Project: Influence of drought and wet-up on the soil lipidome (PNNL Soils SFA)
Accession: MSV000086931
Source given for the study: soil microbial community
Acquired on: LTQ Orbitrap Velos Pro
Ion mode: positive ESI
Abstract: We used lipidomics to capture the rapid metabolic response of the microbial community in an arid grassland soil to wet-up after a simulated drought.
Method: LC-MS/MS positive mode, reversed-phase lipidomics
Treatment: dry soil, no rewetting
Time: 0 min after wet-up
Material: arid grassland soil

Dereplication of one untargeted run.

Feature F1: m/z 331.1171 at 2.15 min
# above 20% of base peak
331.1164 [C18H19O6+ (precursor)]
# below 5%
137.0595 [C8H9O2+ loss of C10H10O4]	149.0592 [C9H9O2+ loss of C9H10O4]	183.0802 [C13H11O+ loss of C5H8O5]	211.0748 [C14H11O2+ loss of C4H8O4]	225.0906 [C15H13O2+ loss of C3H6O4]	238.0620 [C15H10O3+•]	239.0699 [C15H11O3+ loss of C3H8O3]	243.1009 [C15H15O3+ loss of C3H4O3]	253.0853 [C16H13O3+ loss of C2H6O3]	256.0728 [C15H12O4+•]	271.0958 [C16H15O4+ loss of C2H4O2]	281.0803 [C17H13O4+ loss of CH6O2]	288.0988 [C16H16O5+•]	299.0906 [C17H15O5+ loss of CH4O]	303.1219 [C17H19O5+ loss of CO]	313.1064 [C18H17O5+ loss of H2O]	316.0937 [C17H16O6+•]
ID: Likely formula C18H18O6 ([M+H]+, ion C18H19O6+).
Structure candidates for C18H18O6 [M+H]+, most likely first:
  COc1cc(C(C=O)=Cc2cc(OC)c(O)c(OC)c2)ccc1O (in silico) (0.14)
  COc1cc(CCc2cc(C=O)c(O)c(OC)c2)cc(C=O)c1O (0.06)
  COc1cc(C#Cc2cc(OC)c(O)c(OC)c2)cc(OC)c1O (0.06)
  not listed (0.74)

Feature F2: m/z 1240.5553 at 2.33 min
# above 20% of base peak
155.0696 [C8H11O3+]
# 5-20%
173.0804 [C8H13O4+]	241.1073 [C12H17O5+]	259.1167 [C12H19O6+]
# below 5%
128.8450	176.7904	567.3360	577.2975	641.5437	1064.7756
ID: Likely formula C56H86O29 ([M+NH4]+, ion C56H90NO29+).
Structure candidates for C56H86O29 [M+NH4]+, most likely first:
  CC(O)CC(=O)OC(C)CC(=O)OC(C)CC(=O)OC(C)CC(=O)OC(C)CC(=O)OC(C)CC(=O)OC(C)CC(=O)OC(C)CC(=O)OC(C)CC(=O)OC(C)CC(=O)OC(C)CC(=O)OC(C)CC(=O)OC(C)CC(=O)OC(C)CC(=O)O (in silico) (0.21)
  not listed (0.79)

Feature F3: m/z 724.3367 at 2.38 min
# above 20% of base peak
155.0698 [C8H11O3+]	173.0802 [C8H13O4+]
# 5-20%
241.1062 [C12H17O5+]	259.1166 [C12H19O6+]	345.1509
# below 5%
105.0543	147.0443	191.0912 [C8H15O5+]	277.1261
ID: Likely formula C32H50O17 ([M+NH4]+, ion C32H54NO17+). Class: Carboxylic acids and derivatives.
Structure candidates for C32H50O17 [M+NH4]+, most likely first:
  CC(O)CC(=O)OC(C)CC(=O)OC(C)CC(=O)OC(C)CC(=O)OC(C)CC(=O)OC(C)CC(=O)OC(C)CC(=O)OC(C)CC(=O)O (in silico) (0.24)
  not listed (0.76)

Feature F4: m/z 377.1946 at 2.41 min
# above 20% of base peak
205.0856 [C12H13O3+ loss of C9H16O3]	215.1061 [C14H15O2+ loss of C7H14O4]	219.0643 [C12H11O4+ loss of C9H18O2]	228.1588	233.1167 [C14H17O3+ loss of C7H12O3]	247.1320 [C15H19O3+ loss of C6H10O3]	257.1166 [C16H17O3+ loss of C5H12O3]	275.1272 [C16H19O4+ loss of C5H10O2]	285.1113	287.1266 [C17H19O4+ loss of C4H10O2]	289.1426 [C17H21O4+ loss of C4H8O2]	303.1219 [C17H19O5+ loss of C4H10O]	313.1787 [C20H25O3+ loss of CH2O2 + H2O]	331.1892 [C20H27O4+ loss of CH2O2]	341.1732 [C21H25O4+ loss of 2 H2O]	343.1902	359.1840 [C21H27O5+ loss of H2O]	377.1947 [C21H29O6+ (precursor)]
ID: Likely formula C21H28O6 ([M+H]+, ion C21H29O6+).

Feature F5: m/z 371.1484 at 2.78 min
# above 20% of base peak
179.0335 [C9H7O4+ loss of C12H16O2]	233.0803 [C13H13O4+ loss of C8H10O2]	251.0909 [C13H15O5+ loss of C8H8O]	299.0908 [C17H15O5+ loss of C4H8O]	311.0908 [C18H15O5+ loss of C3H8O]	353.1377 [C21H21O5+ loss of H2O]	371.1478 [C21H23O6+ (precursor)]
# 5-20%
147.0438 [C9H7O2+]
# below 5%
123.0413	191.0334	193.0491	303.1198
ID: Likely formula C21H22O6 ([M+H]+, ion C21H23O6+).

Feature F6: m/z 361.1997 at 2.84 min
# above 20% of base peak
343.1901 [C21H27O4+ loss of H2O]
# 5-20%
259.1133	277.1106	287.1234	317.2414	319.1703	325.1851
# below 5%
293.1409	301.1337	315.2550	333.2274
ID: Ion formula C21H29O5+; adduct and structure open.

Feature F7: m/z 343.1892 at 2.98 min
# above 20% of base peak
217.1217 [C14H17O2+ loss of C7H10O2]	259.1323 [C16H19O3+ loss of C5H8O]	325.1789 [C21H25O3+ loss of H2O]	343.1896 [C21H27O4+ (precursor)]
# 5-20%
199.1114 [C14H15O+ loss of C7H12O3]	241.1217 [C16H17O2+ loss of C5H10O2]	283.1329 [C18H19O3+ loss of C3H8O]	287.1272 [C17H19O4+ loss of C4H8]	301.1432 [C18H21O4+ loss of C3H6]	301.1791 [C19H25O3+ loss of C2H2O]
# below 5%
189.1270 [C13H17O+ loss of C8H10O3]	231.1375 [C15H19O2+ loss of C6H8O2]	235.1324 [C14H19O3+ loss of C7H8O]	273.1116 [C16H17O4+ loss of C5H10]	275.1272 [C16H19O4+ loss of C5H8]	283.1688 [C19H23O2+ loss of C2H4O2]	297.1846 [C20H25O2+ loss of CH2O2]	315.1950 [C20H27O3+ loss of CO]
ID: Ion formula C21H27O4+; adduct and structure open.

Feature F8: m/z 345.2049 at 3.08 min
# above 20% of base peak
261.1477 [C16H21O3+ loss of C5H8O]	327.1945 [C21H27O3+ loss of H2O]	345.2048 [C21H29O4+ (precursor)]
# 5-20%
97.0642 [C6H9O+]	219.1373 [C14H19O2+ loss of C7H10O2]	243.1375 [C16H19O2+ loss of C5H10O2]	249.1480 [C15H21O3+ loss of C6H8O]	271.1320 [C17H19O3+ loss of C4H10O]	275.1271 [C16H19O4+ loss of C5H10]	277.1428 [C16H21O4+ loss of C5H8]	289.1426 [C17H21O4+ loss of C4H8]	309.1839 [C21H25O2+ loss of 2 H2O]
# below 5%
135.0802 [C9H11O+]	201.1269 [C14H17O+ loss of C7H12O3]	205.0857 [C12H13O3+ loss of C9H16O]	257.1165 [C16H17O3+ loss of C5H12O]	259.1323 [C16H19O3+ loss of C5H10O]	330.0360
ID: Ion formula C21H29O4+; adduct and structure open.

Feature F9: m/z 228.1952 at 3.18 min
# above 20% of base peak
95.0850 [C7H11+ loss of C6H15NO2]	97.1006 [C7H13+ loss of C6H13NO2]	109.1007 [C8H13+ loss of C5H13NO2]	133.1008 [C10H13+ loss of C3H13NO2]	175.1477 [C13H19+ loss of 2 H2O + NH3]	193.1582 [C13H21O+ loss of H2O + NH3]	210.1846 [C13H24NO+ loss of H2O]	228.1948 [C13H26NO2+ (precursor)]
# 5-20%
97.0642 [C6H9O+ loss of C7H17NO]	111.0800 [C7H11O+ loss of C6H15NO]	119.0852 [C9H11+ loss of C4H15NO2]	123.1165 [C9H15+ loss of C4H11NO2]	135.1165 [C10H15+ loss of C3H11NO2]	137.0958	147.1165 [C11H15+ loss of C2H11NO2]	149.1320 [C11H17+ loss of C2H9NO2]	151.1477 [C11H19+ loss of C2H7NO2]	211.1687 [C13H23O2+ loss of NH3]
ID: Ion formula C13H26NO2+; adduct and structure open. Class: Fatty Acyls.

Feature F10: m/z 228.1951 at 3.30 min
# above 20% of base peak
95.0850 [C7H11+ loss of C6H15NO2]	109.1008 [C8H13+ loss of C5H13NO2]	175.1478 [C13H19+ loss of 2 H2O + NH3]	193.1582 [C13H21O+ loss of H2O + NH3]	210.1848 [C13H24NO+ loss of H2O]	211.1688 [C13H23O2+ loss of NH3]	228.1952 [C13H26NO2+ (precursor)]
# 5-20%
97.1007 [C7H13+ loss of C6H13NO2]	111.0801 [C7H11O+ loss of C6H15NO]	119.0851 [C9H11+ loss of C4H15NO2]	123.1165 [C9H15+ loss of C4H11NO2]	133.1008 [C10H13+ loss of C3H13NO2]	135.1166 [C10H15+ loss of C3H11NO2]	137.0958	147.1166 [C11H15+ loss of C2H11NO2]	149.1321 [C11H17+ loss of C2H9NO2]	151.1113 [C10H15O+ loss of C3H11NO]	151.1478 [C11H19+ loss of C2H7NO2]
ID: Ion formula C13H26NO2+; adduct and structure open.

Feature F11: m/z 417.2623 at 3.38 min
# above 20% of base peak
381.2412 [C25H33O3+ loss of 2 H2O]	399.2518 [C25H35O4+ loss of H2O]	417.2632 [C25H37O5+ (precursor)]
# 5-20%
325.1790	329.2104 [C21H29O3+ loss of C4H8O2]	339.1945 [C22H27O3+ loss of C3H10O2]	343.1895 [C21H27O4+ loss of C4H10O]	363.2308 [C25H31O2+ loss of 3 H2O]
# below 5%
273.1475	353.2460	371.2569
ID: Likely formula C25H36O5 ([M+H]+, ion C25H37O5+).
Structure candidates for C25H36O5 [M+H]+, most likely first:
  CC(C)=CCC12CC3C(CC(C(C)(C)O)C3(C)C)(C(=O)C(C(=O)C(C)C)C1=O)C2=O (0.31)
  Bipolarin D, CC(C)=CC1CC(C)C2(CCC3(C)CC4C(C(=O)CC4(C)O)C(C(=O)O)=CCC32)O1 (0.03)
  not listed (0.66)

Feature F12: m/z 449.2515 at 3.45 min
# above 20% of base peak
343.1896 [C21H27O4+ loss of C4H10O3]	413.2309 [C25H33O5+ loss of 2 H2O]	431.2414 [C25H35O6+ loss of H2O]	449.2522 [C25H37O7+ (precursor)]
# 5-20%
275.1270 [C16H19O4+ loss of C9H18O3]	275.1996 [C18H27O2+ loss of C7H10O5]	299.1996 [C20H27O2+ loss of C5H10O5]	301.1787 [C19H25O3+ loss of C6H12O4]	319.1891 [C19H27O4+ loss of C6H10O3]	325.1784	345.1693 [C20H25O5+ loss of C5H12O2]	361.1999 [C21H29O5+ loss of C4H8O2]	369.2416 [C24H33O3+ loss of CH4O4]	385.2365 [C24H33O4+ loss of CH2O2 + H2O]	387.2518 [C24H35O4+ loss of CH2O3]	395.2204 [C25H31O4+ loss of 3 H2O]
# below 5%
149.1322 [C11H17+]	403.2475 [C24H35O5+ loss of CH2O2]
ID: Likely formula C25H36O7 ([M+H]+, ion C25H37O7+).
